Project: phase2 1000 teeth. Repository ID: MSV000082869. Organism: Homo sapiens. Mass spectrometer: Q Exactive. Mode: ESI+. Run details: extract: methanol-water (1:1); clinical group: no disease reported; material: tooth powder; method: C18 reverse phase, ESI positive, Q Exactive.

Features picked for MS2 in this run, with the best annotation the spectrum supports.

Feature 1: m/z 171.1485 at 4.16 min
strong (>30%): 89.071 [C3H9N2O+ loss of C6H10] 171.149 [precursor]
medium (5-30%): 83.085 [C6H11+ loss of C3H8N2O] 88.952 126.055 147.970
weak (<5%): 86.060 [C4H8NO+ loss of C5H11N] 100.112 [C6H14N+ loss of C3H5NO] 106.963 124.973
Call: Ion C9H19N2O+, likely [M+H]+ of C9H18N2O; structure open. Confidence 0.93.
Candidates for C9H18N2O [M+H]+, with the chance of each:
2-amino-N-cyclohexylpropanamide, CC(N)C(=O)NC1CCCCC1 0.14
1-Cyclohexyl-3-ethylurea, CCNC(=O)NC1CCCCC1 0.06
something else 0.80

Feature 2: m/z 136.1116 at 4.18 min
strong (>30%): 91.054 [C7H7+ loss of C2H7N]
medium (5-30%): 136.112 [precursor]
Call: The ion is C9H14N+. Class: Benzene and substituted derivatives. Confidence 1.00.

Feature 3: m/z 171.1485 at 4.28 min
strong (>30%): 89.071 [C3H9N2O+ loss of C6H10] 171.149 [precursor]
medium (5-30%): 83.085 [C6H11+ loss of C3H8N2O] 88.952 106.963 124.973 126.055 147.969
weak (<5%): 90.947 98.060 [C5H8NO+ loss of C4H11N] 111.080 [C7H11O+ loss of C2H8N2] 125.071
Call: Ion C9H19N2O+, likely [M+H]+ of C9H18N2O; structure open. Confidence 0.92.
Candidates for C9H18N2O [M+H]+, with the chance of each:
2-amino-N-cyclohexylpropanamide, CC(N)C(=O)NC1CCCCC1 0.14
1-Cyclohexyl-3-ethylurea, CCNC(=O)NC1CCCCC1 0.06
something else 0.80

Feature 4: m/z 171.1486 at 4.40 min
strong (>30%): 89.071 [C3H9N2O+ loss of C6H10] 171.149 [precursor]
medium (5-30%): 83.085 [C6H11+ loss of C3H8N2O] 88.952 106.963 124.973 147.969 156.093
weak (<5%): 86.060 [C4H8NO+ loss of C5H11N] 90.947 111.080 [C7H11O+ loss of C2H8N2] 125.070 126.055 143.084
Call: Ion C9H19N2O+, likely [M+H]+ of C9H18N2O; structure open. Confidence 0.91.
Candidates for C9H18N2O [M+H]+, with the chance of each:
2-amino-N-cyclohexylpropanamide, CC(N)C(=O)NC1CCCCC1 0.13
1-Cyclohexyl-3-ethylurea, CCNC(=O)NC1CCCCC1 0.06
something else 0.81

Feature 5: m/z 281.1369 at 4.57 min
strong (>30%): 107.085 [C8H11+] 135.080 [C9H11O+]
medium (5-30%): 83.049 [C5H7O+] 85.028 [C4H5O2+] 111.044 [C6H7O2+] 119.085 [C9H11+] 129.054 [C6H9O3+] 133.064 [C9H9O+] 147.065 [C6H11O4+]
weak (<5%): 81.033 [C5H5O+] 91.039 [C3H7O3+]
Call: The ion is C15H21O5+. Confidence 0.99.

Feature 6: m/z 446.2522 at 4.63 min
strong (>30%): 119.085 [C9H11+]
medium (5-30%): 107.085 [C8H11+] 133.064 [C9H9O+] 135.080 [C9H11O+] 281.138 [C15H21O5+]
Call: Ion C25H36NO6+, likely [M+NH4]+ of C25H32O6; structure open. Confidence 0.90.
Candidates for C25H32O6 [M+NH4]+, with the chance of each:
Cc1ccc(C2OC(C(O)CO)C3OC(c4ccc(C)c(C)c4)OC(C)C3O2)cc1C 0.13
Cc1ccc(C2OC3COC(c4ccc(C(C)C)cc4)OC3C(C(O)CO)O2)cc1C 0.09
Cc1ccc(C2OCC3OC(c4ccc(C(C)C)cc4)OC(C(O)CO)C3O2)cc1C 0.05
something else 0.73

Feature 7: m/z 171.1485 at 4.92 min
strong (>30%): 89.071 [C3H9N2O+ loss of C6H10] 171.149 [precursor]
medium (5-30%): 83.085 [C6H11+ loss of C3H8N2O] 88.952 106.963 126.054 147.969
weak (<5%): 90.948 111.080 [C7H11O+ loss of C2H8N2] 124.974 129.959 165.979
Call: Ion C9H19N2O+, likely [M+H]+ of C9H18N2O; structure open. Confidence 0.92.
Candidates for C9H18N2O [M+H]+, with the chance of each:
2-amino-N-cyclohexylpropanamide, CC(N)C(=O)NC1CCCCC1 0.14
1-Cyclohexyl-3-ethylurea, CCNC(=O)NC1CCCCC1 0.06
something else 0.80

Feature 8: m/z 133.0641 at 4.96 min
strong (>30%): 105.070 [C8H9+ loss of CO] 133.064 [precursor]
medium (5-30%): 79.054 [C6H7+ loss of C3H2O] 103.054 [C8H7+ loss of CH2O] 123.080
weak (<5%): 88.021 89.002
Call: The ion is C9H9O+. Class: Benzene and substituted derivatives. Confidence 1.00.

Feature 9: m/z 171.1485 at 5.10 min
strong (>30%): 89.071 [C3H9N2O+ loss of C6H10] 171.149 [precursor]
medium (5-30%): 83.085 [C6H11+ loss of C3H8N2O] 88.952 147.969
weak (<5%): 106.963 126.054
Call: Ion C9H19N2O+, likely [M+H]+ of C9H18N2O; structure open. Confidence 0.93.
Candidates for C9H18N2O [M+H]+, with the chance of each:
2-amino-N-cyclohexylpropanamide, CC(N)C(=O)NC1CCCCC1 0.14
1-Cyclohexyl-3-ethylurea, CCNC(=O)NC1CCCCC1 0.06
something else 0.80

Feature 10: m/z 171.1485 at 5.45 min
strong (>30%): 89.071 [C3H9N2O+ loss of C6H10] 171.149 [precursor]
medium (5-30%): 83.085 [C6H11+ loss of C3H8N2O] 88.952 147.969 156.093
weak (<5%): 90.947 106.963 111.080 [C7H11O+ loss of C2H8N2]
Call: Ion C9H19N2O+, likely [M+H]+ of C9H18N2O; structure open. Confidence 0.95.

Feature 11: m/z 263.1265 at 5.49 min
strong (>30%): 83.049 [C5H7O+] 95.049 [C6H7O+] 133.064 [C9H9O+] 173.096 [C12H13O+ loss of C3H6O3] 263.127 [precursor]
medium (5-30%): 85.028 [C4H5O2+] 107.085 [C8H11+] 111.044 [C6H7O2+] 113.059 [C6H9O2+] 119.085 [C9H11+] 129.054 [C6H9O3+] 133.101 [C10H13+] 135.080 [C9H11O+] 171.116 [C13H15+ loss of C2H4O4] 187.111 [C13H15O+ loss of C2H4O3] 199.111 [C14H15O+ loss of CH2O2 + H2O] 217.122 [C14H17O2+ loss of CH2O2]
weak (<5%): 157.101 [C12H13+] 159.117 [C12H15+]
Call: The ion is C15H19O4+. Confidence 1.00.

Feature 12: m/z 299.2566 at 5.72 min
strong (>30%): 81.070 [C6H9+] 83.085 [C6H11+] 95.085 [C7H11+] 97.101 [C7H13+] 99.080 [C6H11O+] 109.101 [C8H13+] 111.116 [C8H15+] 245.225 [C18H29+ loss of 3 H2O] 263.236 [C18H31O+ loss of 2 H2O] 299.257 [precursor]
medium (5-30%): 85.065 [C5H9O+] 107.085 [C8H11+] 121.101 [C9H13+] 123.117 [C9H15+] 133.101 [C10H13+] 135.116 [C10H15+] 147.117 [C11H15+] 149.132 [C11H17+] 161.132 [C12H17+] 163.148 [C12H19+] 175.148 253.252 [C17H33O+ loss of CH2O2]
Call: The ion is C18H35O3+. Confidence 1.00.

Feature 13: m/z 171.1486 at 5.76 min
strong (>30%): 89.071 [C3H9N2O+ loss of C6H10] 156.093 171.149 [precursor]
medium (5-30%): 83.085 [C6H11+ loss of C3H8N2O] 88.952 143.085 147.969
weak (<5%): 100.112 [C6H14N+ loss of C3H5NO] 106.963 111.080 [C7H11O+ loss of C2H8N2]
Call: Ion C9H19N2O+, likely [M+H]+ of C9H18N2O; structure open. Confidence 0.97.
Candidates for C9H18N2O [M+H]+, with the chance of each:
2-amino-N-cyclohexylpropanamide, CC(N)C(=O)NC1CCCCC1 0.10
something else 0.90

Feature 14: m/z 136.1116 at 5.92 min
strong (>30%): 91.054 [C7H7+ loss of C2H7N]
medium (5-30%): 136.112 [precursor]
Call: The ion is C9H14N+. Another ion of the same compound would help confirm this. Confidence 0.93.

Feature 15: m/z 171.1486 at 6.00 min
strong (>30%): 89.071 [C3H9N2O+ loss of C6H10] 171.149 [precursor]
medium (5-30%): 83.085 [C6H11+ loss of C3H8N2O] 88.952 100.112 [C6H14N+ loss of C3H5NO] 147.969
weak (<5%): 111.080 [C7H11O+ loss of C2H8N2]
Call: Ion C9H19N2O+, likely [M+H]+ of C9H18N2O; structure open. Confidence 0.93.

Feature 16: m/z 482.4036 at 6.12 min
strong (>30%): 89.060 133.086
medium (5-30%): 85.101 [C6H13+] 177.112 271.262 283.173 [C12H27O7+] 465.377 [C25H53O7+ loss of NH3]
Call: Ion C25H56NO7+, likely [M+NH4]+ of C25H52O7; structure open. Class: Organooxygen compounds. Confidence 0.99.
Candidates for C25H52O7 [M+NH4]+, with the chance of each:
CCCCCCCCCCCCCOCCOCCOCCOCCOCCOCCO 0.30
CC(C)CCCCCCCCCCOCCOCCOCCOCCOCCOCCO 0.09
something else 0.61

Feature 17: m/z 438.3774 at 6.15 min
strong (>30%): 89.060 133.086 239.148 [C10H23O6+]
medium (5-30%): 85.101 [C6H13+] 177.111 421.352 [C23H49O6+ loss of NH3]
Call: Ion C23H52NO6+, likely [M+NH4]+ of C23H48O6; structure open. Class: Organooxygen compounds. Confidence 0.97.
Candidates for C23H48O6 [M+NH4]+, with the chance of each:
2-[2-[2-[2-(2-tridecoxyethoxy)ethoxy]ethoxy]ethoxy]ethanol, CCCCCCCCCCCCCOCCOCCOCCOCCOCCO 0.30
something else 0.70

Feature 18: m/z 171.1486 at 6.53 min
strong (>30%): 89.071 [C3H9N2O+ loss of C6H10] 171.149 [precursor]
medium (5-30%): 83.085 [C6H11+ loss of C3H8N2O] 100.112 [C6H14N+ loss of C3H5NO] 111.080 [C7H11O+ loss of C2H8N2]
weak (<5%): 147.969
Call: Ion C9H19N2O+, likely [M+H]+ of C9H18N2O; structure open. Confidence 0.96.
Candidates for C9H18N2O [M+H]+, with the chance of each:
1-Cyclohexyl-3-ethylurea, CCNC(=O)NC1CCCCC1 0.23
2-amino-N-cyclohexylpropanamide, CC(N)C(=O)NC1CCCCC1 0.07
something else 0.70

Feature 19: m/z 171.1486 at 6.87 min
strong (>30%): 89.071 [C3H9N2O+ loss of C6H10] 171.149 [precursor]
medium (5-30%): 83.085 [C6H11+ loss of C3H8N2O] 100.112 [C6H14N+ loss of C3H5NO] 111.080 [C7H11O+ loss of C2H8N2]
weak (<5%): 107.085 [C8H11+ loss of CH8N2O] 147.969
Call: Ion C9H19N2O+, likely [M+H]+ of C9H18N2O; structure open. Confidence 0.96.
Candidates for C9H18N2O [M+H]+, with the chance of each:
1-Cyclohexyl-3-ethylurea, CCNC(=O)NC1CCCCC1 0.23
2-amino-N-cyclohexylpropanamide, CC(N)C(=O)NC1CCCCC1 0.07
something else 0.70

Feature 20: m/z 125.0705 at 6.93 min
strong (>30%): 125.071 [precursor]
medium (5-30%): 84.044 [C4H6NO+ loss of C2H3N]
weak (<5%): 83.060 [C4H7N2+ loss of C2H2O] 97.076 [C5H9N2+ loss of CO] 107.060 [C6H7N2+ loss of H2O] 107.085
Call: The ion is C6H9N2O+. Confidence 1.00.

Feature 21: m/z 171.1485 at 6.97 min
strong (>30%): 89.071 [C3H9N2O+ loss of C6H10] 171.149 [precursor]
medium (5-30%): 83.085 [C6H11+ loss of C3H8N2O] 100.112 [C6H14N+ loss of C3H5NO]
weak (<5%): 93.070 [C7H9+ loss of C2H10N2O] 111.080 [C7H11O+ loss of C2H8N2] 147.969
Call: Ion C9H19N2O+, likely [M+H]+ of C9H18N2O; structure open. Confidence 0.97.
Candidates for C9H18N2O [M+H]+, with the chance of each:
1-Cyclohexyl-3-ethylurea, CCNC(=O)NC1CCCCC1 0.24
2-amino-N-cyclohexylpropanamide, CC(N)C(=O)NC1CCCCC1 0.07
something else 0.69

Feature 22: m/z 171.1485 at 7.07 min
strong (>30%): 89.071 [C3H9N2O+ loss of C6H10] 171.149 [precursor]
medium (5-30%): 83.085 [C6H11+ loss of C3H8N2O] 100.112 [C6H14N+ loss of C3H5NO] 111.080 [C7H11O+ loss of C2H8N2]
weak (<5%): 147.969
Call: Ion C9H19N2O+, likely [M+H]+ of C9H18N2O; structure open. Confidence 0.97.
Candidates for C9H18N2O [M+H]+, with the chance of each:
1-Cyclohexyl-3-ethylurea, CCNC(=O)NC1CCCCC1 0.24
2-amino-N-cyclohexylpropanamide, CC(N)C(=O)NC1CCCCC1 0.07
something else 0.69

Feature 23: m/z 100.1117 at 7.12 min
strong (>30%): 83.085 [C6H11+ loss of NH3] 100.112 [precursor]
medium (5-30%): 82.065
weak (<5%): 83.060
Call: The ion is C6H14N+. Confidence 1.00.

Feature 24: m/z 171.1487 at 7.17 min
strong (>30%): 89.071 [C3H9N2O+ loss of C6H10] 171.149 [precursor]
medium (5-30%): 83.086 [C6H11+ loss of C3H8N2O] 100.112 [C6H14N+ loss of C3H5NO] 111.080 [C7H11O+ loss of C2H8N2]
weak (<5%): 93.070 [C7H9+ loss of C2H10N2O] 113.059 147.944 147.969
Call: Ion C9H19N2O+, likely [M+H]+ of C9H18N2O; structure open. Confidence 0.95.
Candidates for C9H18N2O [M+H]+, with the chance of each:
1-Cyclohexyl-3-ethylurea, CCNC(=O)NC1CCCCC1 0.23
2-amino-N-cyclohexylpropanamide, CC(N)C(=O)NC1CCCCC1 0.07
something else 0.70

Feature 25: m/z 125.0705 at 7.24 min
strong (>30%): 125.071 [precursor]
medium (5-30%): 84.044 [C4H6NO+ loss of C2H3N]
weak (<5%): 83.060 [C4H7N2+ loss of C2H2O] 107.060 [C6H7N2+ loss of H2O]
Call: The ion is C6H9N2O+. Confidence 1.00.
